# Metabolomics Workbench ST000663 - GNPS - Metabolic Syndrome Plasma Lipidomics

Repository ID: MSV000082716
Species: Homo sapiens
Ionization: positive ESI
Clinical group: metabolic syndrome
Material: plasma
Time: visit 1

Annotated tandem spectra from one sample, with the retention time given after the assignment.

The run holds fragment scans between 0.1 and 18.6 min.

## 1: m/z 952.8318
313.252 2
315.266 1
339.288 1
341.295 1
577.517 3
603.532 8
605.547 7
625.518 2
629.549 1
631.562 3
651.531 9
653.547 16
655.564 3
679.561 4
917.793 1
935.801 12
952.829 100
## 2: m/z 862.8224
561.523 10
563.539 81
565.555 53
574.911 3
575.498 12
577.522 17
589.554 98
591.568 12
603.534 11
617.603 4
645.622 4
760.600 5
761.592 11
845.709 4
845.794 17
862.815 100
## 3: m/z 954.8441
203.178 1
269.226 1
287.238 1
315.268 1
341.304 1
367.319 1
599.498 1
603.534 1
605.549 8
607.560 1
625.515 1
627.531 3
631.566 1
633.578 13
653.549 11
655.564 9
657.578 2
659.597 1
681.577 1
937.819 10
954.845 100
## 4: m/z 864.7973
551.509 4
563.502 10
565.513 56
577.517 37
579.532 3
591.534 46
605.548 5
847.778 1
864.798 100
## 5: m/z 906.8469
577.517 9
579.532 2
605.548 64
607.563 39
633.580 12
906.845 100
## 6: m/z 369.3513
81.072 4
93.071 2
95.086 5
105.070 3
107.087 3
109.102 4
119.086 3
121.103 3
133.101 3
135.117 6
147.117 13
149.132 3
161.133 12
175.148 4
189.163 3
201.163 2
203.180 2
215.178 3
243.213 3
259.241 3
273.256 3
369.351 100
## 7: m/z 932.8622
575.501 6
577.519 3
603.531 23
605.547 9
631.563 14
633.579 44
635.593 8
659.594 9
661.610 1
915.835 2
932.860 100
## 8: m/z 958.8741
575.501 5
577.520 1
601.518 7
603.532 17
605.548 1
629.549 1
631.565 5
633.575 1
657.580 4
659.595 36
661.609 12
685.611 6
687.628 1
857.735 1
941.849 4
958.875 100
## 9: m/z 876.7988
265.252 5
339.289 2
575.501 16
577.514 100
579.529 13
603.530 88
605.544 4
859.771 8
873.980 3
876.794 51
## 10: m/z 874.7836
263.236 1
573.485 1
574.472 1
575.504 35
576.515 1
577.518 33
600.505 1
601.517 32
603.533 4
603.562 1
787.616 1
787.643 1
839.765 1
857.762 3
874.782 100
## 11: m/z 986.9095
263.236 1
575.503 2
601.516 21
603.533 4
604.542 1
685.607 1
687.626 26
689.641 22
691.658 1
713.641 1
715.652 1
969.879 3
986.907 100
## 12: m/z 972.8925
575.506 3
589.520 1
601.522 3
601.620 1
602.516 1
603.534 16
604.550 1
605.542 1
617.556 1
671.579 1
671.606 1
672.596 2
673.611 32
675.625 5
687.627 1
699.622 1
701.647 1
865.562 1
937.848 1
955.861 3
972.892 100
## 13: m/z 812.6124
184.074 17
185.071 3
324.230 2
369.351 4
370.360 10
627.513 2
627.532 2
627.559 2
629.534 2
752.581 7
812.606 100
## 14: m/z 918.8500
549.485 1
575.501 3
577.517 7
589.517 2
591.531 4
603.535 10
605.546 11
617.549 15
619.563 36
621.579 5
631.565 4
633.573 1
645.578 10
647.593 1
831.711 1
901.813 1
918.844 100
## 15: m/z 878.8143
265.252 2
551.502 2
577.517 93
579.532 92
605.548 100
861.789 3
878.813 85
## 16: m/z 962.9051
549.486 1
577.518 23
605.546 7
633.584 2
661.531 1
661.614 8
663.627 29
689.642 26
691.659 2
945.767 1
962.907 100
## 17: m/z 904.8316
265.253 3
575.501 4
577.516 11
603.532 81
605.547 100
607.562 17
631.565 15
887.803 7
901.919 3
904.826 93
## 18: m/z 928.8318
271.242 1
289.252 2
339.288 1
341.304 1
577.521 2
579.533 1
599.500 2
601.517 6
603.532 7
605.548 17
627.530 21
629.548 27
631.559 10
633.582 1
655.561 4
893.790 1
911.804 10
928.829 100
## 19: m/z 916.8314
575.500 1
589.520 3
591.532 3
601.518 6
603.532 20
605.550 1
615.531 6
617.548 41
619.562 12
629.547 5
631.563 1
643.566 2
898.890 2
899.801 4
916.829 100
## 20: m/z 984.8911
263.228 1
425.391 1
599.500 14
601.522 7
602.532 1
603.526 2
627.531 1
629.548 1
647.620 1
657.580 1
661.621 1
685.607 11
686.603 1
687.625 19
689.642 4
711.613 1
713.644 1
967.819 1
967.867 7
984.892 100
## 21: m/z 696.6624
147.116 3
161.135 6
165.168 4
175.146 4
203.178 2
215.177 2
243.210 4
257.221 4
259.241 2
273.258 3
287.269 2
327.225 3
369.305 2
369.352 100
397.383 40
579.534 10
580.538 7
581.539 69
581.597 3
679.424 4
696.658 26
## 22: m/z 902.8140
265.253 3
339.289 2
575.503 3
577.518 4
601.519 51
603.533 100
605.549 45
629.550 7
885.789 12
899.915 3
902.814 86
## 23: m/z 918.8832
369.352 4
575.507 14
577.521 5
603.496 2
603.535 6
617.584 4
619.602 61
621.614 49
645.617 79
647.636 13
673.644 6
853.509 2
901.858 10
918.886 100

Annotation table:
1 (952.8318): [M+NH4]+ of TG 58:6, C61H106O6 (rule-based lipid annotation). Only the total of carbons and double bonds is known. tR 10.63 min.
Peak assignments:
  313.252 C22H33O+
  339.288 C21H39O3+
  577.517 C37H69O4+
  603.532 C39H71O4+
  605.547 C39H73O4+
  625.518 C41H69O4+
  631.562 C41H75O4+
  651.531 C43H71O4+
  653.547 C43H73O4+
  655.564 C43H75O4+
  917.793 C61H105O5+
  935.801 C61H107O6+
  952.829 C61H110NO6+ (precursor)
2 (862.8224): Tentative: TG O-52:2 (C55H104O5, [M+NH4]+). Compound class: ether triacylglycerol. tR 11.07 min.
Peak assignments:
  561.523 C37H69O3+
  563.539 C37H71O3+
  565.555 C37H73O3+
  589.554 C39H73O3+
  591.568 C39H75O3+
  845.794 C55H105O5+
  862.815 C55H108NO5+ (precursor)
3 (954.8441): [M+NH4]+ of TG 58:5, C61H108O6 (rule-based lipid annotation). tR 10.85 min.
Peak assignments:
  269.226 C20H29+
  287.238 C20H31O+
  315.268 C22H35O+
  341.304 C21H41O3+
  367.319 C23H43O3+
  603.534 C39H71O4+
  605.549 C39H73O4+
  625.515 C41H69O4+
  627.531 C41H71O4+
  631.566 C41H75O4+
  633.578 C41H77O4+
  653.549 C43H73O4+
  655.564 C43H75O4+
  657.578 C43H77O4+
  659.597 C43H79O4+
  937.819 C61H109O6+
  954.845 C61H112NO6+ (precursor)
4 (864.7973): Level 3: TG 51:1 | C54H102O6 | [M+NH4]+. Sum composition; the individual chains are not resolved. tR 10.75 min.
Peak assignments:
  563.502 C36H67O4+
  577.517 C37H69O4+
  579.532 C37H71O4+
  591.534 C38H71O4+
  605.548 C39H73O4+
  864.798 C54H106NO6+ (precursor)
5 (906.8469): triacylglycerol; TG 54:1; C57H108O6; [M+NH4]+. Only the total of carbons and double bonds is known. tR 11.13 min.
Peak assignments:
  577.517 C37H69O4+
  605.548 C39H73O4+
  607.563 C39H75O4+
  633.580 C41H77O4+
  906.845 C57H112NO6+ (precursor)
6 (369.3513): The ion is C27H45+. Class: Steroids and steroid derivatives. tR 10.65 min.
Peak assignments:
  93.071 C7H9+
  95.086 C7H11+
  105.070 C8H9+
  109.102 C8H13+
  119.086 C9H11+
  133.101 C10H13+
  135.117 C10H15+
  147.117 C11H15+
  149.132 C11H17+
  161.133 C12H17+
  175.148 C13H19+
  201.163 C15H21+
  203.180 C15H23+
  259.241 C19H31+
  369.351 C27H45+ (precursor)
7 (932.8622): triacylglycerol; TG 56:2; C59H110O6; [M+NH4]+. Only the total of carbons and double bonds is known. tR 11.14 min.
Peak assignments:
  575.501 C37H67O4+
  577.519 C37H69O4+
  603.531 C39H71O4+
  605.547 C39H73O4+
  631.563 C41H75O4+
  633.579 C41H77O4+
  635.593 C41H79O4+
  659.594 C43H79O4+
  932.860 C59H114NO6+ (precursor)
8 (958.8741): triacylglycerol; TG 58:3; C61H112O6; [M+NH4]+. tR 11.11 min.
Peak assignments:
  575.501 C37H67O4+
  601.518 C39H69O4+
  603.532 C39H71O4+
  605.548 C39H73O4+
  631.565 C41H75O4+
  657.580 C43H77O4+
  659.595 C43H79O4+
  661.609 C43H81O4+
  685.611 C45H81O4+
  687.628 C45H83O4+
  941.849 C61H113O6+
  958.875 C61H116NO6+ (precursor)
9 (876.7988): Lipid: TG 52:2 (C55H102O6, [M+NH4]+). Only the total of carbons and double bonds is known. tR 10.67 min.
Peak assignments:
  265.252 C18H33O+
  575.501 C37H67O4+
  859.771 C55H103O6+
  876.794 C55H106NO6+ (precursor)
10 (874.7836): [M+NH4]+ of TG 52:3, C55H100O6 (rule-based lipid annotation). Sum composition; the individual chains are not resolved. tR 11.23 min.
Peak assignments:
  575.504 C37H67O4+
  577.518 C37H69O4+
  601.517 C39H69O4+
  603.533 C39H71O4+
  857.762 C55H101O6+
  874.782 C55H104NO6+ (precursor)
11 (986.9095): triacylglycerol; TG 60:3; C63H116O6; [M+NH4]+. Sum composition; the individual chains are not resolved. tR 11.45 min.
Peak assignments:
  575.503 C37H67O4+
  601.516 C39H69O4+
  603.533 C39H71O4+
  687.626 C45H83O4+
  689.641 C45H85O4+
  713.641 C47H85O4+
  969.879 C63H117O6+
  986.907 C63H120NO6+ (precursor)
12 (972.8925): Level 3: TG 59:3 | C62H114O6 | [M+NH4]+. Sum composition; the individual chains are not resolved. tR 11.19 min.
Peak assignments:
  575.506 C37H67O4+
  601.522 C39H69O4+
  603.534 C39H71O4+
  672.596 C43H78NO4+
  673.611 C44H81O4+
  675.625 C44H83O4+
  972.892 C62H118NO6+ (precursor)
13 (812.6124): PC 38:3, C46H86NO8P, [M+H]+; phosphatidylcholine by its class-specific fragments. tR 11.44 min.
Peak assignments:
  184.074 C5H15NO4P+
  324.230 C15H35NO4P+
  369.351 C27H45+
  627.513 C37H72O5P+
  627.532 C41H71O4+
14 (918.8500): Level 3: TG 55:2 | C58H108O6 | [M+NH4]+. Sum composition; the individual chains are not resolved. tR 11.02 min.
Peak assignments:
  575.501 C37H67O4+
  577.517 C37H69O4+
  589.517 C38H69O4+
  591.531 C38H71O4+
  603.535 C39H71O4+
  617.549 C40H73O4+
  619.563 C40H75O4+
  621.579 C40H77O4+
  631.565 C41H75O4+
  645.578 C42H77O4+
  918.844 C58H112NO6+ (precursor)
15 (878.8143): Lipid: TG 52:1 (C55H104O6, [M+NH4]+). Sum composition; the individual chains are not resolved. tR 10.87 min.
Peak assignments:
  577.517 C37H69O4+
  579.532 C37H71O4+
  605.548 C39H73O4+
  878.813 C55H108NO6+ (precursor)
16 (962.9051): triacylglycerol; TG 58:1; C61H116O6; [M+NH4]+. tR 11.66 min.
Peak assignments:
  549.486 C35H65O4+
  577.518 C37H69O4+
  633.584 C41H77O4+
  661.614 C43H81O4+
  663.627 C43H83O4+
  689.642 C45H85O4+
  691.659 C45H87O4+
  962.907 C61H120NO6+ (precursor)
17 (904.8316): Level 3: TG 54:2 | C57H106O6 | [M+NH4]+. tR 10.92 min.
Peak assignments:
  577.516 C37H69O4+
  603.532 C39H71O4+
  605.547 C39H73O4+
  607.562 C39H75O4+
  631.565 C41H75O4+
  887.803 C57H107O6+
  904.826 C57H110NO6+ (precursor)
18 (928.8318): [M+NH4]+ of TG 56:4, C59H106O6 (rule-based lipid annotation). tR 10.77 min.
Peak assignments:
  289.252 C20H33O+
  339.288 C21H39O3+
  577.521 C37H69O4+
  579.533 C37H71O4+
  599.500 C39H67O4+
  601.517 C39H69O4+
  603.532 C39H71O4+
  605.548 C39H73O4+
  629.548 C41H73O4+
  633.582 C41H77O4+
  893.790 C59H105O5+
  911.804 C59H107O6+
  928.829 C59H110NO6+ (precursor)
19 (916.8314): Level 3: TG 55:3 | C58H106O6 | [M+NH4]+. Only the total of carbons and double bonds is known. tR 10.81 min.
Peak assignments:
  589.520 C38H69O4+
  591.532 C38H71O4+
  601.518 C39H69O4+
  603.532 C39H71O4+
  615.531 C40H71O4+
  617.548 C40H73O4+
  619.562 C40H75O4+
  629.547 C41H73O4+
  899.801 C58H107O6+
  916.829 C58H110NO6+ (precursor)
20 (984.8911): Lipid: TG 60:4 (C63H114O6, [M+NH4]+). tR 11.24 min.
Peak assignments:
  599.500 C39H67O4+
  601.522 C39H69O4+
  602.532 C35H72NO6+
  629.548 C41H73O4+
  687.625 C45H83O4+
  689.642 C45H85O4+
  713.644 C47H85O4+
  967.867 C63H115O6+
  984.892 C63H118NO6+ (precursor)
21 (696.6624): cholesteryl ester; CE 20:1; C47H82O2; [M+NH4]+. tR 11.33 min.
Peak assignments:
  369.352 C27H45+
  397.383 C29H49+
  696.658 C47H86NO2+ (precursor)
22 (902.8140): [M+NH4]+ of TG 54:3, C57H104O6 (rule-based lipid annotation). Sum composition; the individual chains are not resolved. tR 10.71 min.
Peak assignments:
  577.518 C37H69O4+
  601.519 C39H69O4+
  603.533 C39H71O4+
  605.549 C39H73O4+
  629.550 C41H73O4+
  885.789 C57H105O6+
  902.814 C57H108NO6+ (precursor)
23 (918.8832): Ion formula probably C59H116NO5+. tR 11.57 min.
Peak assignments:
  369.352 C27H45+
  577.521 C37H69O4+
  617.584 C41H77O3+
  619.602 C41H79O3+
  645.617 C43H81O3+
  647.636 C43H83O3+
  901.858 C59H113O5+
  918.886 C59H116NO5+ (precursor)
